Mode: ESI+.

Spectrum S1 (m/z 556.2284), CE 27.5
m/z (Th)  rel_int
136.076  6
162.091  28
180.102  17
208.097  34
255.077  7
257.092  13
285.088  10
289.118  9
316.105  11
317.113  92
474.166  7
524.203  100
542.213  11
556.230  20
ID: Likely formula C28H33N3O9 ([M+H]+, ion C28H34N3O9+).
Assigned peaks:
  556.230: C28H34N3O9+ precursor
  542.213: C27H32N3O9+ loss of CH2
  524.203: C27H30N3O8+ loss of CH4O
  474.166: C26H24N3O6+ loss of C2H10O3
  317.113: C16H17N2O5+
  316.105: C16H16N2O5+•
  289.118: C15H17N2O4+
  285.088: C15H13N2O4+
  257.092: C14H13N2O3+
  255.077: C14H11N2O3+
  208.097: C11H14NO3+
  180.102: C10H14NO2+
  162.091: C10H12NO+
  136.076: C8H10NO+

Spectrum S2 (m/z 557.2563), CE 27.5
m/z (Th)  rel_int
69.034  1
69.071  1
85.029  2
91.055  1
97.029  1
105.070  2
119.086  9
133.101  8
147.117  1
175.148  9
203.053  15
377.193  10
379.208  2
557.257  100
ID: Likely formula C25H42O12 ([M+Na]+, ion C25H42NaO12+).
Assigned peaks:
  557.257: C25H42NaO12+ precursor
  377.193: C19H30NaO6+
  203.053: C6H12NaO6+
  175.148: C13H19+
  147.117: C11H15+
  133.101: C10H13+
  119.086: C9H11+
  105.070: C8H9+
  97.029: C5H5O2+
  91.055: C7H7+
  85.029: C4H5O2+
  69.071: C5H9+
  69.034: C4H5O+
Ranked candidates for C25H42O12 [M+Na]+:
  CC1=C(C=CC(C)OC2OC(CO)C(O)C(O)C2O)C(C)(C)CC(OC2OC(CO)C(O)C(O)C2O)C1: 47%
  not listed: 53%

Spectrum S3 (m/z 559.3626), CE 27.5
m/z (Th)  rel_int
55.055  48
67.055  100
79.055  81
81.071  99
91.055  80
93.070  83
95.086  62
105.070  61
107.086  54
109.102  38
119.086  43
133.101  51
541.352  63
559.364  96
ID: Ion formula C33H51O7+; adduct and structure open.
Assigned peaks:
  559.364: C33H51O7+ precursor
  541.352: C33H49O6+ loss of H2O
  133.101: C10H13+
  119.086: C9H11+
  109.102: C8H13+
  107.086: C8H11+
  105.070: C8H9+
  95.086: C7H11+
  93.070: C7H9+
  91.055: C7H7+
  81.071: C6H9+
  79.055: C6H7+
  67.055: C5H7+
  55.055: C4H7+

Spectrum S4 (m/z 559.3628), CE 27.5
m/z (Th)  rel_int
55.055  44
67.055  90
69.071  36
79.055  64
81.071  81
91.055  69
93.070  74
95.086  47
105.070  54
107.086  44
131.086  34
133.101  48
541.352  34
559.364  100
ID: Ion formula C33H51O7+; adduct and structure open.
Assigned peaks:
  559.364: C33H51O7+ precursor
  541.352: C33H49O6+ loss of H2O
  133.101: C10H13+
  131.086: C10H11+
  107.086: C8H11+
  105.070: C8H9+
  95.086: C7H11+
  93.070: C7H9+
  91.055: C7H7+
  81.071: C6H9+
  79.055: C6H7+
  69.071: C5H9+
  67.055: C5H7+
  55.055: C4H7+

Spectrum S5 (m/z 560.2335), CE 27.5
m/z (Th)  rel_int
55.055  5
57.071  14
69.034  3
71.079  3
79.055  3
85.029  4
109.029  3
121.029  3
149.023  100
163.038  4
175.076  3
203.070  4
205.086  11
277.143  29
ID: Likely formula C25H34O13 ([M+NH4]+, ion C25H38NO13+).
Assigned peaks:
  277.143: C16H21O4+
  205.086: C12H13O3+
  149.023: C8H5O3+
  57.071: C4H9+
  55.055: C4H7+

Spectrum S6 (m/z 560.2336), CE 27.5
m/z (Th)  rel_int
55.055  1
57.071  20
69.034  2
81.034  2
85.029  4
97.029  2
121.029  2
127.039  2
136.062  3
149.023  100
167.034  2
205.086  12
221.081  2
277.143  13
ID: Likely formula C25H34O13 ([M+NH4]+, ion C25H38NO13+).
Assigned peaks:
  277.143: C16H21O4+
  205.086: C12H13O3+
  149.023: C8H5O3+
  57.071: C4H9+

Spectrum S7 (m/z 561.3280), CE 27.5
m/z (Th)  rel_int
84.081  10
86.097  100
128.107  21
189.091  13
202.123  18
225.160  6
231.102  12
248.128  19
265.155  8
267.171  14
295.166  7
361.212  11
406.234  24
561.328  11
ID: Likely formula C29H44N4O7 ([M+H]+, ion C29H45N4O7+).
Assigned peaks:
  561.328: C29H45N4O7+ precursor
  406.234: C21H32N3O5+
  361.212: C20H29N2O4+
  295.166: C15H23N2O4+
  267.171: C14H23N2O3+
  265.155: C14H21N2O3+
  248.128: C14H18NO3+
  231.102: C14H15O3+
  225.160: C12H21N2O2+
  202.123: C13H16NO+
  189.091: C12H13O2+
  128.107: C7H14NO+
  86.097: C5H12N+
  84.081: C5H10N+

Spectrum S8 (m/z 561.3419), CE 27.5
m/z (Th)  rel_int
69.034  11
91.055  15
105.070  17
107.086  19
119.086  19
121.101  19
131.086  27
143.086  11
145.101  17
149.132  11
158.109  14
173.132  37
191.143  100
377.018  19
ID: Ion formula C32H49O8+; adduct and structure open.
Assigned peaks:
  191.143: C13H19O+
  173.132: C13H17+
  158.109: C12H14+•
  149.132: C11H17+
  145.101: C11H13+
  143.086: C11H11+
  131.086: C10H11+
  121.101: C9H13+
  119.086: C9H11+
  107.086: C8H11+
  105.070: C8H9+
  91.055: C7H7+
  69.034: C4H5O+

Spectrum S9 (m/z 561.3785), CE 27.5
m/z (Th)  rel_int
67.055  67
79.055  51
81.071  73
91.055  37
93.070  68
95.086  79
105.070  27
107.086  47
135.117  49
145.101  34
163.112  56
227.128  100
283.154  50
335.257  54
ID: Likely formula C33H52O7 ([M+H]+, ion C33H53O7+).
Assigned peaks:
  283.154: C15H23O5+
  227.128: C12H19O4+
  163.112: C11H15O+
  145.101: C11H13+
  135.117: C10H15+
  107.086: C8H11+
  105.070: C8H9+
  95.086: C7H11+
  93.070: C7H9+
  91.055: C7H7+
  81.071: C6H9+
  79.055: C6H7+
  67.055: C5H7+

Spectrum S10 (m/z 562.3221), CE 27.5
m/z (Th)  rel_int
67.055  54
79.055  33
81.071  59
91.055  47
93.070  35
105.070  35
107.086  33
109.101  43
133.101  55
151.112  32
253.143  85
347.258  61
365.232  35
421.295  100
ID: Likely formula C27H44O11 ([M+NH4]+, ion C27H48NO11+).
Assigned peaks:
  421.295: C25H41O5+
  347.258: C22H35O3+
  253.143: C14H21O4+
  151.112: C10H15O+
  133.101: C10H13+
  109.101: C8H13+
  107.086: C8H11+
  105.070: C8H9+
  93.070: C7H9+
  91.055: C7H7+
  81.071: C6H9+
  79.055: C6H7+
  67.055: C5H7+

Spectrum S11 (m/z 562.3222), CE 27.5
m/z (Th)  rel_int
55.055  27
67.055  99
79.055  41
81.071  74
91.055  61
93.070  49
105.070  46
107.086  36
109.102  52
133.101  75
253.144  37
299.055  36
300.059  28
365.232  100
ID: Likely formula C27H44O11 ([M+NH4]+, ion C27H48NO11+).
Assigned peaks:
  365.232: C21H33O5+
  299.055: C16H11O6+
  253.144: C14H21O4+
  133.101: C10H13+
  109.102: C8H13+
  107.086: C8H11+
  105.070: C8H9+
  93.070: C7H9+
  91.055: C7H7+
  81.071: C6H9+
  79.055: C6H7+
  67.055: C5H7+
  55.055: C4H7+

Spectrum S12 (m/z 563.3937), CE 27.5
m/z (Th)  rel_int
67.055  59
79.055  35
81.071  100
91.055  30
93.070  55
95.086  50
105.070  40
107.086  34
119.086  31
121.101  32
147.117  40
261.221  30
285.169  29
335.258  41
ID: Ion formula C33H55O7+; adduct and structure open.
Assigned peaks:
  335.258: C21H35O3+
  285.169: C15H25O5+
  261.221: C18H29O+
  147.117: C11H15+
  121.101: C9H13+
  119.086: C9H11+
  107.086: C8H11+
  105.070: C8H9+
  95.086: C7H11+
  93.070: C7H9+
  91.055: C7H7+
  81.071: C6H9+
  79.055: C6H7+
  67.055: C5H7+

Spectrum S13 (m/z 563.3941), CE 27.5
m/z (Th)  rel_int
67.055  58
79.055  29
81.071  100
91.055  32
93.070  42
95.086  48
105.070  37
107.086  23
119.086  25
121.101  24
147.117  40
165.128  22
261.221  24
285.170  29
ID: Ion formula C33H55O7+; adduct and structure open.
Assigned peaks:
  285.170: C15H25O5+
  261.221: C18H29O+
  165.128: C11H17O+
  147.117: C11H15+
  121.101: C9H13+
  119.086: C9H11+
  107.086: C8H11+
  105.070: C8H9+
  95.086: C7H11+
  93.070: C7H9+
  91.055: C7H7+
  81.071: C6H9+
  79.055: C6H7+
  67.055: C5H7+

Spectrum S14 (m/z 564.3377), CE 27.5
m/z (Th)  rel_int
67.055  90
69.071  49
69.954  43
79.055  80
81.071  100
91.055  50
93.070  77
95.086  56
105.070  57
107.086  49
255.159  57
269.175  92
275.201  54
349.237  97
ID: Likely formula C27H46O11 ([M+NH4]+, ion C27H50NO11+).
Assigned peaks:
  275.201: C18H27O2+
  269.175: C15H25O4+
  255.159: C14H23O4+
  107.086: C8H11+
  105.070: C8H9+
  95.086: C7H11+
  93.070: C7H9+
  91.055: C7H7+
  81.071: C6H9+
  79.055: C6H7+
  69.071: C5H9+
  67.055: C5H7+

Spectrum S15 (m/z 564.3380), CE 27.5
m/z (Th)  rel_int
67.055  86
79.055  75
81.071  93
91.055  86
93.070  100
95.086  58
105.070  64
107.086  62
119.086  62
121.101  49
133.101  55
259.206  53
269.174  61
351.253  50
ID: Likely formula C27H46O11 ([M+NH4]+, ion C27H50NO11+).
Assigned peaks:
  351.253: C21H35O4+
  259.206: C18H27O+
  133.101: C10H13+
  121.101: C9H13+
  119.086: C9H11+
  107.086: C8H11+
  105.070: C8H9+
  95.086: C7H11+
  93.070: C7H9+
  91.055: C7H7+
  81.071: C6H9+
  79.055: C6H7+
  67.055: C5H7+

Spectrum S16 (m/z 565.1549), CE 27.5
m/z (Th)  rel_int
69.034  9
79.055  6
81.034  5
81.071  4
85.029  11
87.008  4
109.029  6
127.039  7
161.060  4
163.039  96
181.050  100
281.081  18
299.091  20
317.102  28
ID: Likely formula C26H28O14 ([M+H]+, ion C26H29O14+).
Assigned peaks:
  317.102: C17H17O6+
  299.091: C17H15O5+
  281.081: C17H13O4+
  181.050: C9H9O4+
  163.039: C9H7O3+
  161.060: C10H9O2+
  127.039: C6H7O3+
  109.029: C6H5O2+
  87.008: C3H3O3+
  85.029: C4H5O2+
  81.034: C5H5O+
  79.055: C6H7+
  69.034: C4H5O+
Ranked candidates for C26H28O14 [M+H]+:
  COc1c(OCO)ccc2c1OC1c3ccc(OC4OC(COC(=O)CC(=O)O)C(O)C(O)C4O)cc3OCC21: 21%
  not listed: 79%

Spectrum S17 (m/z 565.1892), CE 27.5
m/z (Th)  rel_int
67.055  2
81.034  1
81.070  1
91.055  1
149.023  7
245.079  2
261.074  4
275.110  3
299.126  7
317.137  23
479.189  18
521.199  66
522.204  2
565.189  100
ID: Likely formula C25H34O13 ([M+Na]+, ion C25H34NaO13+).
Assigned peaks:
  565.189: C25H34NaO13+ precursor
  521.199: C24H34NaO11+ loss of CO2
  479.189: C22H32NaO10+ loss of C3H2O3
  317.137: C16H22NaO5+
  299.126: C16H20NaO4+
  275.110: C10H20NaO7+
  261.074: C12H14NaO5+
  149.023: C8H5O3+

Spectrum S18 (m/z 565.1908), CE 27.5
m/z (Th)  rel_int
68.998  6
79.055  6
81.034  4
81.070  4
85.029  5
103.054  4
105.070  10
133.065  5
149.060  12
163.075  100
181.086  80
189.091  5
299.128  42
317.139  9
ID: Ion formula C27H33O13+; adduct and structure open.
Assigned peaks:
  317.139: C18H21O5+
  299.128: C18H19O4+
  189.091: C12H13O2+
  181.086: C10H13O3+
  163.075: C10H11O2+
  149.060: C9H9O2+
  133.065: C9H9O+
  105.070: C8H9+
  103.054: C8H7+
  85.029: C4H5O2+
  81.034: C5H5O+
  79.055: C6H7+
  68.998: C3HO2+

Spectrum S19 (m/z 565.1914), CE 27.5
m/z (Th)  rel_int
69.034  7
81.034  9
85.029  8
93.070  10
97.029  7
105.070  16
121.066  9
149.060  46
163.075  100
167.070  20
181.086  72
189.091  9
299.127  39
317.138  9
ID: Ion formula C27H33O13+; adduct and structure open.
Assigned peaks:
  317.138: C18H21O5+
  189.091: C12H13O2+
  181.086: C10H13O3+
  167.070: C9H11O3+
  163.075: C10H11O2+
  149.060: C9H9O2+
  121.066: C8H9O+
  105.070: C8H9+
  97.029: C5H5O2+
  93.070: C7H9+
  85.029: C4H5O2+
  81.034: C5H5O+
  69.034: C4H5O+

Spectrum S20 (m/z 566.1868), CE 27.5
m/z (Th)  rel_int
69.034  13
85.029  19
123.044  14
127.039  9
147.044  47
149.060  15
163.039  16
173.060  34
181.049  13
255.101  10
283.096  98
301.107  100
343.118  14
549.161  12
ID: Likely formula C26H28O13 ([M+NH4]+, ion C26H32NO13+).
Assigned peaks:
  549.161: C26H29O13+ loss of NH3
  343.118: C19H19O6+
  301.107: C17H17O5+
  283.096: C17H15O4+
  181.049: C9H9O4+
  173.060: C11H9O2+
  163.039: C9H7O3+
  149.060: C9H9O2+
  147.044: C9H7O2+
  127.039: C6H7O3+
  123.044: C7H7O2+
  85.029: C4H5O2+
  69.034: C4H5O+

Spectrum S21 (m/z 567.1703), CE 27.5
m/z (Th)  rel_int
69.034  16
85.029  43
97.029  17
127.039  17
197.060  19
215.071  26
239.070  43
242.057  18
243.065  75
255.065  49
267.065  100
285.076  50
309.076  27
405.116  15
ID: Likely formula C26H30O14 ([M+H]+, ion C26H31O14+).
Assigned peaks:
  309.076: C18H13O5+
  285.076: C16H13O5+
  267.065: C16H11O4+
  255.065: C15H11O4+
  243.065: C14H11O4+
  239.070: C15H11O3+
  215.071: C13H11O3+
  197.060: C13H9O2+
  127.039: C6H7O3+
  97.029: C5H5O2+
  85.029: C4H5O2+
  69.034: C4H5O+
Ranked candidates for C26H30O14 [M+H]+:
  Mulberroside F, OCC1OC(Oc2cc(O)cc(-c3cc4ccc(OC5OC(CO)C(O)C(O)C5O)cc4o3)c2)C(O)C(O)C1O: 8%
  OCC1OC(Oc2ccc3cc(-c4cc(O)c(C5OC(CO)C(O)C(O)C5O)c(O)c4)oc3c2)C(O)C(O)C1O (in silico): 4%
  not listed: 88%

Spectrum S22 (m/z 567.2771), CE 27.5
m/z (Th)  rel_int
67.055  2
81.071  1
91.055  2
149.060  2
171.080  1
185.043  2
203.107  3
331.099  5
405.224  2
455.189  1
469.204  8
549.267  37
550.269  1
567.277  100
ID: Likely formula C27H44O11 ([M+Na]+, ion C27H44NaO11+).
Assigned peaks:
  567.277: C27H44NaO11+ precursor
  549.267: C27H42NaO10+ loss of H2O
  469.204: C21H34NaO10+ loss of C6H10O
  331.099: C12H20NaO9+
  203.107: C13H15O2+
  185.043: C6H10NaO5+
  149.060: C9H9O2+
  91.055: C7H7+
  81.071: C6H9+
  67.055: C5H7+

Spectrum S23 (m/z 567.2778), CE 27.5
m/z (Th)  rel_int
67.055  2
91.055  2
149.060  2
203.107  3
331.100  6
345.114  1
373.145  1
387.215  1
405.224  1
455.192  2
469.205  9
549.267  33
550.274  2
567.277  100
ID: Likely formula C27H44O11 ([M+Na]+, ion C27H44NaO11+).
Assigned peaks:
  567.277: C27H44NaO11+ precursor
  549.267: C27H42NaO10+ loss of H2O
  469.205: C21H34NaO10+ loss of C6H10O
  455.192: C22H31O10+
  405.224: C21H34NaO6+
  387.215: C21H32NaO5+
  331.100: C12H20NaO9+
  203.107: C13H15O2+
  149.060: C9H9O2+
  91.055: C7H7+
  67.055: C5H7+

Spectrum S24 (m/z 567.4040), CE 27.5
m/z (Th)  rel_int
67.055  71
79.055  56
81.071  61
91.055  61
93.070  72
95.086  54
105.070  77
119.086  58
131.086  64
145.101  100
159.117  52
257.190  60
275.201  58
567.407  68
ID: Ion formula C36H55O5+; adduct and structure open.
Assigned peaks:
  567.407: C36H55O5+ precursor
  275.201: C18H27O2+
  257.190: C18H25O+
  159.117: C12H15+
  145.101: C11H13+
  131.086: C10H11+
  119.086: C9H11+
  105.070: C8H9+
  95.086: C7H11+
  93.070: C7H9+
  91.055: C7H7+
  81.071: C6H9+
  79.055: C6H7+
  67.055: C5H7+

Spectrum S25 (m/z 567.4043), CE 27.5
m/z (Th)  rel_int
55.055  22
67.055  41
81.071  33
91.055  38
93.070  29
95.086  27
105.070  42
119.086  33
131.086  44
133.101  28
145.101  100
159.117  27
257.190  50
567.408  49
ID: Ion formula C36H55O5+; adduct and structure open.
Assigned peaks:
  567.408: C36H55O5+ precursor
  257.190: C18H25O+
  159.117: C12H15+
  145.101: C11H13+
  133.101: C10H13+
  131.086: C10H11+
  119.086: C9H11+
  105.070: C8H9+
  95.086: C7H11+
  93.070: C7H9+
  91.055: C7H7+
  81.071: C6H9+
  67.055: C5H7+
  55.055: C4H7+

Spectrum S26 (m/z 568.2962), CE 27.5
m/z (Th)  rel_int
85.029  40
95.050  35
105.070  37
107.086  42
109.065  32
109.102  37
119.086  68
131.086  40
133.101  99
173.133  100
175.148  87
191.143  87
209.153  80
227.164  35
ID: Likely formula C25H42O13 ([M+NH4]+, ion C25H46NO13+).
Assigned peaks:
  227.164: C13H23O3+
  209.153: C13H21O2+
  191.143: C13H19O+
  175.148: C13H19+
  173.133: C13H17+
  133.101: C10H13+
  131.086: C10H11+
  119.086: C9H11+
  109.102: C8H13+
  109.065: C7H9O+
  107.086: C8H11+
  105.070: C8H9+
  95.050: C6H7O+
  85.029: C4H5O2+

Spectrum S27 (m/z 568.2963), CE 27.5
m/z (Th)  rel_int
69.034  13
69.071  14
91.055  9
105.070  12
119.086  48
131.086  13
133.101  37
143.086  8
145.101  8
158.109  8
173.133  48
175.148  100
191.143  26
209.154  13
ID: Likely formula C25H42O13 ([M+NH4]+, ion C25H46NO13+).
Assigned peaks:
  209.154: C13H21O2+
  191.143: C13H19O+
  175.148: C13H19+
  173.133: C13H17+
  145.101: C11H13+
  143.086: C11H11+
  133.101: C10H13+
  131.086: C10H11+
  119.086: C9H11+
  105.070: C8H9+
  91.055: C7H7+
  69.071: C5H9+
  69.034: C4H5O+

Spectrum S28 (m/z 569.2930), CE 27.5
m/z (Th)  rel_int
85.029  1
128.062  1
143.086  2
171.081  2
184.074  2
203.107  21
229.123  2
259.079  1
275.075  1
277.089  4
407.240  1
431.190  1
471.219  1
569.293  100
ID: No annotation.

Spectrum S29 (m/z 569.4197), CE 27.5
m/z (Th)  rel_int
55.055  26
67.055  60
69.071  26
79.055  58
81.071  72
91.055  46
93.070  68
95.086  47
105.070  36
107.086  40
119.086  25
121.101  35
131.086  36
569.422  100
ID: Ion formula C36H57O5+; adduct and structure open.
Assigned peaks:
  569.422: C36H57O5+ precursor
  131.086: C10H11+
  121.101: C9H13+
  119.086: C9H11+
  107.086: C8H11+
  105.070: C8H9+
  95.086: C7H11+
  93.070: C7H9+
  91.055: C7H7+
  81.071: C6H9+
  79.055: C6H7+
  69.071: C5H9+
  67.055: C5H7+
  55.055: C4H7+

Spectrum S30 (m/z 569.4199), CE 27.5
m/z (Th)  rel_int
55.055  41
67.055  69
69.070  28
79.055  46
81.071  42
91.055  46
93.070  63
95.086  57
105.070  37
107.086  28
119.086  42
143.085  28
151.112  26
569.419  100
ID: Ion formula C36H57O5+; adduct and structure open.
Assigned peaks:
  569.419: C36H57O5+ precursor
  151.112: C10H15O+
  143.085: C11H11+
  119.086: C9H11+
  107.086: C8H11+
  105.070: C8H9+
  95.086: C7H11+
  93.070: C7H9+
  91.055: C7H7+
  81.071: C6H9+
  79.055: C6H7+
  69.070: C5H9+
  67.055: C5H7+
  55.055: C4H7+

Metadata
Organism listed for the study: Morus alba
Mass spectrometer: Q Exactive
Study: Reference metabolome of Morus alba, several tissues, redundant spectra removed
